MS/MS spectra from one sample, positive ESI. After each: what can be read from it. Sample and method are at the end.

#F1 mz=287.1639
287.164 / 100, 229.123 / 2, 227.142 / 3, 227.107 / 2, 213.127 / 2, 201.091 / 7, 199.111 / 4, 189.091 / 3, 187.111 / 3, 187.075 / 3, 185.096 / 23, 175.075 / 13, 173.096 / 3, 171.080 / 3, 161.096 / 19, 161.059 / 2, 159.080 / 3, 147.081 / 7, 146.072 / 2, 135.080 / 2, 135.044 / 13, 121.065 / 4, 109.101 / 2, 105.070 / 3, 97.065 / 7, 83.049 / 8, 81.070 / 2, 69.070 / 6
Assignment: Composition C18H23O3+; not identified further. Collision energy 27.5.
Peaks:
  69.070 C5H9+
  81.070 C6H9+
  83.049 C5H7O+
  97.065 C6H9O+
  105.070 C8H9+
  109.101 C8H13+
  121.065 C8H9O+
  135.044 C8H7O2+
  135.080 C9H11O+
  147.081 C10H11O+
  159.080 C11H11O+
  161.059 C10H9O2+
  161.096 C11H13O+
  171.080 C12H11O+
  173.096 C12H13O+
  175.075 C11H11O2+
  185.096 C13H13O+
  187.075 C12H11O2+
  187.111 C13H15O+
  189.091 C12H13O2+ (C6H10O lost)
  199.111 C14H15O+ (C4H8O2 lost)
  201.091 C13H13O2+ (C5H10O lost)
  213.127 C15H17O+ (C3H6O2 lost)
  227.107 C15H15O2+ (C3H8O lost)
  227.142 C16H19O+ (C2H4O2 lost)
  229.123 C15H17O2+ (C3H6O lost)
  287.164 C18H23O3+ precursor

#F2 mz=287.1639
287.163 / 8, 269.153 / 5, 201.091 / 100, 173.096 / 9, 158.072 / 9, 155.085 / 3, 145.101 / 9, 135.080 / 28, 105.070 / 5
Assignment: Composition C18H23O3+; not identified further. Collision energy 27.5.
Peaks:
  105.070 C8H9+
  135.080 C9H11O+
  145.101 C11H13+
  173.096 C12H13O+
  201.091 C13H13O2+ (C5H10O lost)
  269.153 C18H21O2+ (H2O lost)
  287.163 C18H23O3+ precursor

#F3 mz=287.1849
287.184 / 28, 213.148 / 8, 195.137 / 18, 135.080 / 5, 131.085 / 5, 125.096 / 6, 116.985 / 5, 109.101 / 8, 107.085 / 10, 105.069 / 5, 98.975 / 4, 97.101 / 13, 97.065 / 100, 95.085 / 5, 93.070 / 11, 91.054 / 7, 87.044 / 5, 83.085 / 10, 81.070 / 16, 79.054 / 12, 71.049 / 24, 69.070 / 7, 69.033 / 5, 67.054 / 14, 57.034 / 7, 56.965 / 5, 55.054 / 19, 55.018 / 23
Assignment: Composition C15H27O5+; not identified further. Collision energy 27.5.
Peaks:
  55.018 C3H3O+
  55.054 C4H7+
  57.034 C3H5O+
  67.054 C5H7+
  69.033 C4H5O+
  69.070 C5H9+
  71.049 C4H7O+
  79.054 C6H7+
  81.070 C6H9+
  83.085 C6H11+
  87.044 C4H7O2+
  91.054 C7H7+
  93.070 C7H9+
  95.085 C7H11+
  97.065 C6H9O+
  97.101 C7H13+
  105.069 C8H9+
  107.085 C8H11+
  109.101 C8H13+
  125.096 C8H13O+
  131.085 C10H11+
  135.080 C9H11O+
  195.137 C12H19O2+ (C3H8O3 lost)
  213.148 C12H21O3+ (C3H6O2 lost)
  287.184 C15H27O5+ precursor

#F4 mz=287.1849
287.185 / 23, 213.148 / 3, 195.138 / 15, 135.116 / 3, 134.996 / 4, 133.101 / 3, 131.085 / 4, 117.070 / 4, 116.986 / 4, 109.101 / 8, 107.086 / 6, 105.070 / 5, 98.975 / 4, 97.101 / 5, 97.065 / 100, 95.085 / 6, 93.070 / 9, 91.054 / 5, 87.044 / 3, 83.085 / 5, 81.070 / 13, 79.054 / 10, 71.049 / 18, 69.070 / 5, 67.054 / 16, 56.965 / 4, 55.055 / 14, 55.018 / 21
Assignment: Composition C15H27O5+; not identified further. Collision energy 27.5.
Peaks:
  55.018 C3H3O+
  55.055 C4H7+
  67.054 C5H7+
  69.070 C5H9+
  71.049 C4H7O+
  79.054 C6H7+
  81.070 C6H9+
  83.085 C6H11+
  91.054 C7H7+
  93.070 C7H9+
  95.085 C7H11+
  97.065 C6H9O+
  97.101 C7H13+
  105.070 C8H9+
  107.086 C8H11+
  109.101 C8H13+
  117.070 C9H9+
  131.085 C10H11+
  195.138 C12H19O2+ (C3H8O3 lost)
  287.185 C15H27O5+ precursor

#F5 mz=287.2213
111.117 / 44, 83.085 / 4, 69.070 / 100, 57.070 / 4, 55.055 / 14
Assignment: Level 2: 2,2,4-Trimethyl-1,3-pentadienol diisobutyrate | C16H30O4 | [M+H]+ | CC(C)C(=O)OCC(C)(C)C(OC(=O)C(C)C)C(C)C. Collision energy 27.5.
Peaks:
  55.055 C4H7+
  69.070 C5H9+
  83.085 C6H11+
  111.117 C8H15+

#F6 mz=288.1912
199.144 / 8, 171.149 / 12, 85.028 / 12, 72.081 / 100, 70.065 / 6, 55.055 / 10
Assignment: Ion C13H26N3O4+, likely [M+H]+ of C13H25N3O4; structure open. Collision energy 27.5.
Chance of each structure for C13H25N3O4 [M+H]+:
  Val-Val-Ala, CC(NC(=O)C(NC(=O)C(N)C(C)C)C(C)C)C(=O)O (0.27)
  Val-Ala-Val, CC(NC(=O)C(N)C(C)C)C(=O)NC(C(=O)O)C(C)C (0.07)
  not listed (0.66)
Peaks:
  55.055 C4H7+
  70.065 C4H8N+
  72.081 C4H10N+
  85.028 C4H5O2+
  171.149 C9H19N2O+
  199.144 C10H19N2O2+ (C3H7NO2 lost)

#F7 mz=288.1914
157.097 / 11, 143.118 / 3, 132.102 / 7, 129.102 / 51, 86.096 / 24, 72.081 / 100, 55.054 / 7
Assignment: Ion C13H26N3O4+, likely [M+H]+ of C13H25N3O4; structure open. Collision energy 27.5.
Chance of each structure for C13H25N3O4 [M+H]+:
  Gly-Val-Leu, CC(C)CC(NC(=O)C(NC(=O)CN)C(C)C)C(=O)O (0.32)
  Gly-Val-Ile, CCC(C)C(NC(=O)C(NC(=O)CN)C(C)C)C(=O)O (0.07)
  not listed (0.61)
Peaks:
  55.054 C4H7+
  72.081 C4H10N+
  86.096 C5H12N+
  129.102 C6H13N2O+
  132.102 C6H14NO2+
  157.097 C7H13N2O2+

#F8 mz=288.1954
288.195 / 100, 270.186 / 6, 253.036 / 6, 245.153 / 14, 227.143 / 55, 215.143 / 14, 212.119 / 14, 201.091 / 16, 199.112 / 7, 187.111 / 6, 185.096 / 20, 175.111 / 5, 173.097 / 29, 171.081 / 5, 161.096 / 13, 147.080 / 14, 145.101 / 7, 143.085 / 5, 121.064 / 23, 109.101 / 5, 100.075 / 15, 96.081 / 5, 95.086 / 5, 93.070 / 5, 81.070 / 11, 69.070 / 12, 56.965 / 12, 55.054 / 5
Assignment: Composition C18H26NO2+; not identified further. Collision energy 27.5.
Peaks:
  55.054 C4H7+
  69.070 C5H9+
  81.070 C6H9+
  93.070 C7H9+
  95.086 C7H11+
  96.081 C6H10N+
  100.075 C5H10NO+
  109.101 C8H13+
  121.064 C8H9O+
  143.085 C11H11+
  145.101 C11H13+
  147.080 C10H11O+
  161.096 C11H13O+
  171.081 C12H11O+
  173.097 C12H13O+
  175.111 C12H15O+
  185.096 C13H13O+
  187.111 C13H15O+
  199.112 C14H15O+ (C4H11NO lost)
  201.091 C13H13O2+ (C5H13N lost)
  212.119 C15H16O+•
  215.143 C15H19O+ (C3H7NO lost)
  227.143 C16H19O+ (C2H7NO lost)
  245.153 C16H21O2+ (C2H5N lost)
  270.186 C18H24NO+ (H2O lost)
  288.195 C18H26NO2+ precursor

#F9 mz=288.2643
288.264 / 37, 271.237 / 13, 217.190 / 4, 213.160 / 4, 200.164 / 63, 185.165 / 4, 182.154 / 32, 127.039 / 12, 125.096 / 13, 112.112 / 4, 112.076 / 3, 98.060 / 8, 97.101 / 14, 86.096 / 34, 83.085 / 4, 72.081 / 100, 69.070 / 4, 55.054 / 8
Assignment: Ion C15H34N3O2+, likely [M+H]+ of C15H33N3O2; structure open. Collision energy 27.5.
Chance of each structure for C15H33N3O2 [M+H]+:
  CCCCCC(O)CC(=O)NCCCNCCCCN (in silico) (0.04)
  CCCCCC(O)CC(=O)NCCCCNCCCN (in silico) (0.03)
  CCC(O)CCCCC(=O)NCCCNCCCCN (in silico) (0.03)
  not listed (0.90)
Peaks:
  55.054 C4H7+
  72.081 C4H10N+
  83.085 C6H11+
  86.096 C5H12N+
  97.101 C7H13+
  98.060 C5H8NO+
  112.112 C7H14N+
  125.096 C8H13O+
  185.165 C10H21N2O+
  200.164 C11H22NO2+ (C4H12N2 lost)
  217.190 C11H25N2O2+ (C4H9N lost)
  271.237 C15H31N2O2+ (NH3 lost)
  288.264 C15H34N3O2+ precursor

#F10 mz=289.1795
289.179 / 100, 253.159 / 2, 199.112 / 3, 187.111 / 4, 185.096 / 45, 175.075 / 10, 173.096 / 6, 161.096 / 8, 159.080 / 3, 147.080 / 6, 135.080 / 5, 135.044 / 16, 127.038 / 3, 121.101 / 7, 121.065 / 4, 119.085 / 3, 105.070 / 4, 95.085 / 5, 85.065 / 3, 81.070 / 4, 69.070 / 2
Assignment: Composition C18H25O3+; not identified further. Collision energy 27.5.
Peaks:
  69.070 C5H9+
  81.070 C6H9+
  85.065 C5H9O+
  95.085 C7H11+
  105.070 C8H9+
  119.085 C9H11+
  121.065 C8H9O+
  121.101 C9H13+
  127.038 C6H7O3+
  135.044 C8H7O2+
  135.080 C9H11O+
  147.080 C10H11O+
  159.080 C11H11O+
  161.096 C11H13O+
  173.096 C12H13O+
  175.075 C11H11O2+
  185.096 C13H13O+
  187.111 C13H15O+
  199.112 C14H15O+ (C4H10O2 lost)
  253.159 C18H21O+ (2 H2O lost)
  289.179 C18H25O3+ precursor

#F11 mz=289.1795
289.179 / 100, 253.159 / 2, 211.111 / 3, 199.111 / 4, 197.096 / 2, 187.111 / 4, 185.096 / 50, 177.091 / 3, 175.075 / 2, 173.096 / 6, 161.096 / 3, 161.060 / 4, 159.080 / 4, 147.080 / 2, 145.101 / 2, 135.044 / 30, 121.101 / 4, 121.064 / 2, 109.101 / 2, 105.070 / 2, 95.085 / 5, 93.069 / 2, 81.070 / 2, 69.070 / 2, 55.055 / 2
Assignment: Composition C18H25O3+; not identified further. Collision energy 27.5.
Peaks:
  95.085 C7H11+
  121.101 C9H13+
  135.044 C8H7O2+
  159.080 C11H11O+
  161.060 C10H9O2+
  161.096 C11H13O+
  173.096 C12H13O+
  175.075 C11H11O2+
  177.091 C11H13O2+
  185.096 C13H13O+
  187.111 C13H15O+
  199.111 C14H15O+ (C4H10O2 lost)
  211.111 C15H15O+ (C3H10O2 lost)
  253.159 C18H21O+ (2 H2O lost)
  289.179 C18H25O3+ precursor

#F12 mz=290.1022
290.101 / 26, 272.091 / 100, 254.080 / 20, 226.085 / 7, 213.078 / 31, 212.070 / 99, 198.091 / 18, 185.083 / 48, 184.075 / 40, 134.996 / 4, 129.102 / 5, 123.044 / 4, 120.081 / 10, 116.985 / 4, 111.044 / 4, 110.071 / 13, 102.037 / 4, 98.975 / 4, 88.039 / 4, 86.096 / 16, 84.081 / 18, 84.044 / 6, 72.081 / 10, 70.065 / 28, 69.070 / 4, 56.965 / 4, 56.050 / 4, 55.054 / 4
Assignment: C15H16NO5+ fits the precursor and fragments; [M+H]+ of C15H15NO5. Structure not assigned. Collision energy 27.5.
Peaks:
  70.065 C4H8N+
  72.081 C4H10N+
  84.044 C4H6NO+
  84.081 C5H10N+
  88.039 C3H6NO2+
  120.081 C8H10N+
  184.075 C12H10NO+
  185.083 C12H11NO+•
  198.091 C13H12NO+ (C2H4O4 lost)
  212.070 C13H10NO2+ (C2H6O3 lost)
  213.078 C13H11NO2+•
  226.085 C14H12NO2+ (CH2O2 + H2O lost)
  254.080 C15H12NO3+ (2 H2O lost)
  272.091 C15H14NO4+ (H2O lost)
  290.101 C15H16NO5+ precursor

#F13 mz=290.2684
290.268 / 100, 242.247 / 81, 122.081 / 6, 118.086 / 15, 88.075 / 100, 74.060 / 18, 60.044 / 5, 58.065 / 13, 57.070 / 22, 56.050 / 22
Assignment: Composition C16H36NO3+; not identified further. Collision energy 27.5.
Peaks:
  56.050 C3H6N+
  57.070 C4H9+
  58.065 C3H8N+
  60.044 C2H6NO+
  74.060 C3H8NO+
  88.075 C4H10NO+
  118.086 C5H12NO2+
  122.081 C4H12NO3+
  242.247 C15H32NO+ (CH4O2 lost)
  290.268 C16H36NO3+ precursor

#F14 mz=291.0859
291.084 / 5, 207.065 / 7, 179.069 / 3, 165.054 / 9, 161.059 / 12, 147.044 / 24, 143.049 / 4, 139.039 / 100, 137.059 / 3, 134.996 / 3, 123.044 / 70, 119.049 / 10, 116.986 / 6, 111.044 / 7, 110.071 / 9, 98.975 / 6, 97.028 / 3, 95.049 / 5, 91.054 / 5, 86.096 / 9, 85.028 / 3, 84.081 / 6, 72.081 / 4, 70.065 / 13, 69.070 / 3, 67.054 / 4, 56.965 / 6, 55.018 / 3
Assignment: [M+H]+, C15H14O6, Oc1cc(O)c2c(c1)OC(c1ccc(O)c(O)c1)C(O)C2, epicatechin [level 2] The spectrum does not separate it from 3`,4,4`,5,7-Pentahydroxyflavan (Oc1cc(O)c2c(c1)OC(c1ccc(O)c(O)c1)CC2O). Collision energy 27.5.
Peaks:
  55.018 C3H3O+
  67.054 C5H7+
  91.054 C7H7+
  95.049 C6H7O+
  97.028 C5H5O2+
  111.044 C6H7O2+
  119.049 C8H7O+
  123.044 C7H7O2+
  137.059 C8H9O2+
  139.039 C7H7O3+
  143.049 C10H7O+
  147.044 C9H7O2+
  161.059 C10H9O2+
  165.054 C9H9O3+
  179.069 C10H11O3+
  207.065 C11H11O4+ (C4H4O2 lost)
  291.084 C15H15O6+ precursor

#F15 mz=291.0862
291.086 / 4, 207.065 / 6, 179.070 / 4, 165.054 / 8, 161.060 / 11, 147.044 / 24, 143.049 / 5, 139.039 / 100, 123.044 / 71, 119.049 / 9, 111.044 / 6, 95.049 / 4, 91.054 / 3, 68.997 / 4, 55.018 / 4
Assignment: C15H14O6, seen as [M+H]+. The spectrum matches epicatechin, c12cc(O)cc(O)c1CC(O)C(c1ccc(O)c(O)c1)O2 (MSI level 2). The spectrum does not separate it from 3`,4,4`,5,7-Pentahydroxyflavan (Oc1cc(O)c2c(c1)OC(c1ccc(O)c(O)c1)CC2O). Collision energy 27.5.
Peaks:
  55.018 C3H3O+
  68.997 C3HO2+
  91.054 C7H7+
  95.049 C6H7O+
  111.044 C6H7O2+
  119.049 C8H7O+
  123.044 C7H7O2+
  139.039 C7H7O3+
  143.049 C10H7O+
  147.044 C9H7O2+
  161.060 C10H9O2+
  165.054 C9H9O3+
  179.070 C10H11O3+
  207.065 C11H11O4+ (C4H4O2 lost)
  291.086 C15H15O6+ precursor

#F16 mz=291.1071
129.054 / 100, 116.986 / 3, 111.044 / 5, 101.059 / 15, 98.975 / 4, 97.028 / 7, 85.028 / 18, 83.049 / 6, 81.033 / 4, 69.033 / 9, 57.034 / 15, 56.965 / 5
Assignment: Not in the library, but it fragments like 2-methyl-3-[(2S,3R,4S,5S,6R)-3,4,5-trihydroxy-6-(hydroxymethyl)oxan-2-yl]oxypyran-4-one (Cc1occc(=O)c1OC1OC(CO)C(O)C(O)C1O) offset by +2.0157 = +H2. Ion C12H19O8+, neutral C12H18O8. The link is tentative. Collision energy 27.5.
Peaks:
  57.034 C3H5O+
  69.033 C4H5O+
  81.033 C5H5O+
  83.049 C5H7O+
  85.028 C4H5O2+
  97.028 C5H5O2+
  111.044 C6H7O2+
  129.054 C6H9O3+

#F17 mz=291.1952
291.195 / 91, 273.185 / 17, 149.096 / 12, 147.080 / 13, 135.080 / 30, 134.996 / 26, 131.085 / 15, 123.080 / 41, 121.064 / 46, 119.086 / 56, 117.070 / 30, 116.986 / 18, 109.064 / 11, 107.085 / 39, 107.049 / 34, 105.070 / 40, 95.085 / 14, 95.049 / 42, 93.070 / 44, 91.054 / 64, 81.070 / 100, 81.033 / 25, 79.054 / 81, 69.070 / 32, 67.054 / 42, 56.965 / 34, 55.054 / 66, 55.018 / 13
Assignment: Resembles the [M+H-H2O]+ spectrum of FA 18:3;O2 (m/z 293.2111); the precursor differs by -H2. That gives C18H27O3+. Treat the relationship as a lead only. Collision energy 27.5.
Peaks:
  55.018 C3H3O+
  55.054 C4H7+
  67.054 C5H7+
  69.070 C5H9+
  79.054 C6H7+
  81.033 C5H5O+
  81.070 C6H9+
  91.054 C7H7+
  93.070 C7H9+
  95.049 C6H7O+
  95.085 C7H11+
  105.070 C8H9+
  107.049 C7H7O+
  107.085 C8H11+
  109.064 C7H9O+
  117.070 C9H9+
  119.086 C9H11+
  121.064 C8H9O+
  123.080 C8H11O+
  131.085 C10H11+
  135.080 C9H11O+
  147.080 C10H11O+
  149.096 C10H13O+
  273.185 C18H25O2+ (H2O lost)
  291.195 C18H27O3+ precursor

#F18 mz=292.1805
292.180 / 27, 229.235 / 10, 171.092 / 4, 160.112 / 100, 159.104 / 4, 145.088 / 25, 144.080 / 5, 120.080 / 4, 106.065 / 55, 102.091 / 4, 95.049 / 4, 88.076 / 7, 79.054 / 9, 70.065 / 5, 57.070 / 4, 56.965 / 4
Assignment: Composition C19H22N3+; not identified further. Collision energy 27.5.
Chance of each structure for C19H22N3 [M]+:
  CN(N=CC1=[N+](C)c2ccccc2C1(C)C)c1ccccc1 (0.30)
  not listed (0.70)
Peaks:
  70.065 C4H8N+
  79.054 C6H7+
  106.065 C7H8N+
  120.080 C8H10N+
  144.080 C10H10N+
  145.088 C10H11N+•
  160.112 C11H14N+
  171.092 C11H11N2+
  292.180 C19H22N3+ precursor

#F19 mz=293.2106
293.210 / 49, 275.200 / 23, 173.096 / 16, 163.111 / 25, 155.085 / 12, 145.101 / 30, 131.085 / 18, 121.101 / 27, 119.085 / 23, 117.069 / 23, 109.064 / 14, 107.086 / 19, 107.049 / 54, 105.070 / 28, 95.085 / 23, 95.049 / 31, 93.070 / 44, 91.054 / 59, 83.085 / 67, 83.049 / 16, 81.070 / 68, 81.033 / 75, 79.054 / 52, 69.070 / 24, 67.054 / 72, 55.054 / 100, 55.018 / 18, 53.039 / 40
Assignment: Composition C18H29O3+; not identified further. Collision energy 27.5.
Peaks:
  53.039 C4H5+
  55.018 C3H3O+
  55.054 C4H7+
  67.054 C5H7+
  69.070 C5H9+
  79.054 C6H7+
  81.033 C5H5O+
  81.070 C6H9+
  83.049 C5H7O+
  83.085 C6H11+
  91.054 C7H7+
  93.070 C7H9+
  95.049 C6H7O+
  95.085 C7H11+
  105.070 C8H9+
  107.049 C7H7O+
  107.086 C8H11+
  109.064 C7H9O+
  117.069 C9H9+
  119.085 C9H11+
  121.101 C9H13+
  131.085 C10H11+
  145.101 C11H13+
  155.085 C12H11+
  163.111 C11H15O+
  275.200 C18H27O2+ (H2O lost)
  293.210 C18H29O3+ precursor

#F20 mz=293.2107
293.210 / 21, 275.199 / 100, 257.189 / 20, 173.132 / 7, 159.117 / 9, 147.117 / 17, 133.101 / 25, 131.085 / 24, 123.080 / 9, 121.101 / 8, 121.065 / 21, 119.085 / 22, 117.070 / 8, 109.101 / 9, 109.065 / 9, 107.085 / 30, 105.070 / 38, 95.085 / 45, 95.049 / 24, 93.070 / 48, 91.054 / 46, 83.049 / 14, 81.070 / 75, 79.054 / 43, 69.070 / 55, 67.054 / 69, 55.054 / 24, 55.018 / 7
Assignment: Composition C18H29O3+; not identified further. Collision energy 27.5.
Peaks:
  55.018 C3H3O+
  55.054 C4H7+
  67.054 C5H7+
  69.070 C5H9+
  79.054 C6H7+
  81.070 C6H9+
  83.049 C5H7O+
  91.054 C7H7+
  93.070 C7H9+
  95.049 C6H7O+
  95.085 C7H11+
  105.070 C8H9+
  107.085 C8H11+
  109.065 C7H9O+
  109.101 C8H13+
  117.070 C9H9+
  119.085 C9H11+
  121.065 C8H9O+
  121.101 C9H13+
  123.080 C8H11O+
  131.085 C10H11+
  133.101 C10H13+
  147.117 C11H15+
  159.117 C12H15+
  173.132 C13H17+
  257.189 C18H25O+ (2 H2O lost)
  275.199 C18H27O2+ (H2O lost)
  293.210 C18H29O3+ precursor

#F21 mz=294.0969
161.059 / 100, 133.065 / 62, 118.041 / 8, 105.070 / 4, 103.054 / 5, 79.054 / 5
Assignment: Composition C14H16NO6+; not identified further. Collision energy 27.5.
Peaks:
  79.054 C6H7+
  103.054 C8H7+
  105.070 C8H9+
  133.065 C9H9O+
  161.059 C10H9O2+

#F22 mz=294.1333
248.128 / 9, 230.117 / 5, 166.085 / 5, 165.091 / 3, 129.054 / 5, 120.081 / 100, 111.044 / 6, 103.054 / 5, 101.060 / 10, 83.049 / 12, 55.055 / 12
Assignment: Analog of 2-pentanamido-3-phenylpropanoic acid (CCCCC(=O)NC(Cc1ccccc1)C(=O)O); mass difference +43.9898, +CO2. Ion C15H20NO5+, neutral C15H19NO5. The formula is firmer than the structure. Collision energy 27.5.
Peaks:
  101.060 C5H9O2+
  103.054 C8H7+
  120.081 C8H10N+
  129.054 C6H9O3+
  166.085 C9H12NO2+

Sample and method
Species named by the depositors: Manihot esculenta
Acquired on: Q Exactive
Project: Reference metabolome of Manihot esculenta, several tissues, redundant spectra removed
